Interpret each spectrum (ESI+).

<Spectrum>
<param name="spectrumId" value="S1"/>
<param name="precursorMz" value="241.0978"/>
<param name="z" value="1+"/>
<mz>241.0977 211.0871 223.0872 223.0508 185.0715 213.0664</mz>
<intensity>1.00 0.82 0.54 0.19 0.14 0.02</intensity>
<label>"precursor" "C13H11N2O+ (loss of CH2O)" "C14H11N2O+ (loss of H2O)" "" "C11H9N2O+ (loss of C3H4O)" ""</label>
</Spectrum>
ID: Likely formula C14H12N2O2 ([M+H]+, ion C14H13N2O2+). Confidence 0.99. Observed at 11.4 min.
Candidates for C14H12N2O2 [M+H]+, with the chance of each: 3-hydroxy-1-(9H-pyrido[3,4-b]indol-1-yl)propan-1-one, O=C(CCO)c1nccc2c1[nH]c1ccccc12 (in silico), p=0.21 | other, p=0.79

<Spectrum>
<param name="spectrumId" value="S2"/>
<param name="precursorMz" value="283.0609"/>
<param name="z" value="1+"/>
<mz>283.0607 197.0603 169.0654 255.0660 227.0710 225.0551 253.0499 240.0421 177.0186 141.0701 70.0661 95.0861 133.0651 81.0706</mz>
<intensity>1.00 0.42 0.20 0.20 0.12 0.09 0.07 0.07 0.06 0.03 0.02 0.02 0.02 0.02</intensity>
<label>"precursor" "C13H9O2+ (loss of C3H2O3)" "C12H9O+" "C15H11O4+ (loss of CO)" "C14H11O3+ (loss of C2O2)" "C14H9O3+ (loss of C2H2O2)" "C15H9O4+ (loss of CH2O)" "C14H8O4+•" "C9H5O4+" "" "" "" "" ""</label>
</Spectrum>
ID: Ion formula C16H11O5+; adduct and structure open. Confidence 1.00. Observed at 11.4 min.

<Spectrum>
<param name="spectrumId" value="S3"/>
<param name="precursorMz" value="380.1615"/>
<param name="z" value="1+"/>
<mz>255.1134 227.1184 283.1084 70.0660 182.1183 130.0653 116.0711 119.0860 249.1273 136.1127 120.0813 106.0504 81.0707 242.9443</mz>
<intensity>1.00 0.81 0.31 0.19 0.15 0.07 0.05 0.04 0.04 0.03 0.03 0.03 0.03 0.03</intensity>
<label>"C15H15N2O2+" "C14H15N2O+" "C16H15N2O3+ (loss of C5H7NO)" "C4H8N+" "C10H16NO2+" "C9H8N+" "C5H10NO2+" "C9H11+" "" "" "" "" "" ""</label>
</Spectrum>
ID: Likely formula C21H21N3O4 ([M+H]+, ion C21H22N3O4+). Confidence 0.95. Observed at 11.5 min.

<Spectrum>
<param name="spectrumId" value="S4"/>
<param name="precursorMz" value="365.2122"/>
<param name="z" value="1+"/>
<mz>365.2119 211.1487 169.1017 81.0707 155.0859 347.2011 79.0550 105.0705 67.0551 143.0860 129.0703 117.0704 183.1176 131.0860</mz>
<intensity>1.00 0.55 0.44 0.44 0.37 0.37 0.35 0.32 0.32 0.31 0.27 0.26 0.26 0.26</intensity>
<label>"precursor" "C16H19+" "C13H13+" "C6H9+" "C12H11+" "C24H27O2+ (loss of H2O)" "C6H7+" "C8H9+" "C5H7+" "C11H11+" "C10H9+" "C9H9+" "C14H15+" "C10H11+"</label>
</Spectrum>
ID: Ion formula C24H29O3+; adduct and structure open. Confidence 1.00. Observed at 11.4 min.

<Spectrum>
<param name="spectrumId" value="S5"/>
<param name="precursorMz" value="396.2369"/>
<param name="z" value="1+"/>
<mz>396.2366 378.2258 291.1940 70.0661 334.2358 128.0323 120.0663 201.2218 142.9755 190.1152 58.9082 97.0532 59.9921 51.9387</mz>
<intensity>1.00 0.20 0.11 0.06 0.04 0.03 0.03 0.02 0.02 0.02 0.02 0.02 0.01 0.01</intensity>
<label>"precursor" "C19H33NNaO5+ (loss of H2O)" "C16H28NaO3+" "C4H8N+" "C18H33NNaO3+ (loss of CH2O3)" "C3H7NNaO3+" "C4H10NO3+" "C13H29O+" "" "" "" "" "" ""</label>
</Spectrum>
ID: Likely formula C19H35NO6 ([M+Na]+, ion C19H35NNaO6+). Confidence 0.95. Observed at 11.5 min.
Candidates for C19H35NO6 [M+Na]+, with the chance of each: O=C(O)CCCCCCCCCCCCCCC(=O)NC(CO)C(=O)O (in silico), p=0.15 | other, p=0.85

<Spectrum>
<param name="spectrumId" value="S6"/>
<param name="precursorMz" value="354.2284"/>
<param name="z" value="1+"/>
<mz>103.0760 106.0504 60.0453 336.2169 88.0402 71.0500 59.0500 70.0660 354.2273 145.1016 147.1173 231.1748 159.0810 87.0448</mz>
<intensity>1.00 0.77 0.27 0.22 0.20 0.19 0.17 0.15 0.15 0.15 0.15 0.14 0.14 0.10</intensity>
<label>"C5H11O2+" "C3H8NO3+" "C2H6NO+" "" "C3H6NO2+" "C4H7O+" "C3H7O+" "C4H8N+" "precursor" "C11H13+" "C11H15+" "C16H23O+" "C11H11O+" "C4H7O2+"</label>
</Spectrum>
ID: Ion formula C19H32NO5+; adduct and structure open. Confidence 1.00. Observed at 11.5 min.

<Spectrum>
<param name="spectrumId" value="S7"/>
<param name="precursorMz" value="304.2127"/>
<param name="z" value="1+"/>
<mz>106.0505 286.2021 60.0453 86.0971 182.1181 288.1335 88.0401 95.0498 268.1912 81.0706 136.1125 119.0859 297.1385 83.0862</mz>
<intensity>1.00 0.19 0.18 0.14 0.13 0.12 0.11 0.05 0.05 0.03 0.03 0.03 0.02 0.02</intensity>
<label>"C3H8NO3+" "C15H28NO4+ (loss of H2O)" "C2H6NO+" "C5H12N+" "" "" "C3H6NO2+" "C6H7O+" "C15H26NO3+ (loss of 2 H2O)" "" "" "" "" ""</label>
</Spectrum>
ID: Likely formula C15H29NO5 ([M+H]+, ion C15H30NO5+). Confidence 0.94. Observed at 11.3 min.

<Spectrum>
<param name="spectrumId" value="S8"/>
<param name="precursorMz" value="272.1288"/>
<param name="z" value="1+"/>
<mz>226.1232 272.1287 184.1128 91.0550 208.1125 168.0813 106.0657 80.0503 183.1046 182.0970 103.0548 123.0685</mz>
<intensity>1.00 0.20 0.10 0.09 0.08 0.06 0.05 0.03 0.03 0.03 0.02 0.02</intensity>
<label>"C15H16NO+ (loss of CH2O2)" "precursor" "C13H14N+ (loss of C3H4O3)" "C7H7+" "C15H14N+ (loss of CH2O2 + H2O)" "C12H10N+" "C7H8N+" "" "" "" "" ""</label>
</Spectrum>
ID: Likely formula C16H17NO3 ([M+H]+, ion C16H18NO3+). Confidence 0.98. Observed at 11.5 min.

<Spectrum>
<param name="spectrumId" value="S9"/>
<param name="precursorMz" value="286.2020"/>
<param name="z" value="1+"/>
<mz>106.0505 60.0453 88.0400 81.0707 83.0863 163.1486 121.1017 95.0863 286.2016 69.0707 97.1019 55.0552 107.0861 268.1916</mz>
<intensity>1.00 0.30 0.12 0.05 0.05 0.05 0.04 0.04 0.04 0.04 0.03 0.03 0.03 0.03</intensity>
<label>"C3H8NO3+" "C2H6NO+" "C3H6NO2+" "C6H9+" "C6H11+" "C12H19+" "C9H13+" "C7H11+" "precursor" "" "" "" "" ""</label>
</Spectrum>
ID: Ion formula C15H28NO4+; adduct and structure open. Confidence 1.00. Observed at 11.4 min.

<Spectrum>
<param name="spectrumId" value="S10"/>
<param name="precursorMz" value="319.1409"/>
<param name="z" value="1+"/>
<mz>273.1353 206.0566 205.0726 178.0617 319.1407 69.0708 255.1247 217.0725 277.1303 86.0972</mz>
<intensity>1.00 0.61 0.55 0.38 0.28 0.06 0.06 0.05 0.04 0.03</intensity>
<label>"C14H17N4O2+ (loss of CH2O2)" "C9H8N3O3+" "C9H9N4O2+" "C8H8N3O2+" "precursor" "C5H9+" "C14H15N4O+ (loss of CH2O2 + H2O)" "C10H9N4O2+" "C13H17N4O3+ (loss of C2H2O)" ""</label>
</Spectrum>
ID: Likely formula C15H18N4O4 ([M+H]+, ion C15H19N4O4+). Class: Carboxylic acids and derivatives. Confidence 0.99. Observed at 11.4 min.
Candidates for C15H18N4O4 [M+H]+, with the chance of each: CCC(C)C(NC(=O)c1ccc2nc(C)[nH]c(=O)c2n1)C(=O)O (in silico), p=0.15 | other, p=0.85

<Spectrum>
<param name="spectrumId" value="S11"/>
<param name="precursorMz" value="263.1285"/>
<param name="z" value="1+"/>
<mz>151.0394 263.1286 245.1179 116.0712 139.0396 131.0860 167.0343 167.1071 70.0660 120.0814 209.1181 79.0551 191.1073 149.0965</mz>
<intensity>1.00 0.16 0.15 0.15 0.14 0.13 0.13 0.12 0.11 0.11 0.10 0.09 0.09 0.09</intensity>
<label>"C8H7O3+" "precursor" "C15H17O3+ (loss of H2O)" "" "C7H7O3+" "C10H11+" "C8H7O4+ (loss of C7H12)" "C10H15O2+ (loss of C5H4O2)" "" "" "C12H17O3+ (loss of C3H2O)" "C6H7+" "C12H15O2+ (loss of C3H4O2)" "C10H13O+"</label>
</Spectrum>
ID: Level 4: C15H19O4+. Observed at 11.4 min.

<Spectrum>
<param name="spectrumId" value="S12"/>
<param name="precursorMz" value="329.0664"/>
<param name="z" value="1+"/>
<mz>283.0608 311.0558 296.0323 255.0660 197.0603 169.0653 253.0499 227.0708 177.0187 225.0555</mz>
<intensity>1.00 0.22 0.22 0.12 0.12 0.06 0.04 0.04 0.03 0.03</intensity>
<label>"C16H11O5+ (loss of CH2O2)" "C17H11O6+ (loss of H2O)" "" "C15H11O4+ (loss of C2H2O3)" "C13H9O2+" "C12H9O+" "C15H9O4+ (loss of C2H4O3)" "C14H11O3+" "" ""</label>
</Spectrum>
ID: Likely formula C17H12O7 ([M+H]+, ion C17H13O7+). Confidence 0.96. Observed at 11.4 min.

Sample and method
Organism or sample type: Bacillus amyloliquefaciens
Mass spectrometer: Q Exactive
Preparation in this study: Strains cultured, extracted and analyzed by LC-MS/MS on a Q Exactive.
Strain: GZYCT-4
Study: Tiny Earth JGI strains Batch 1
Repository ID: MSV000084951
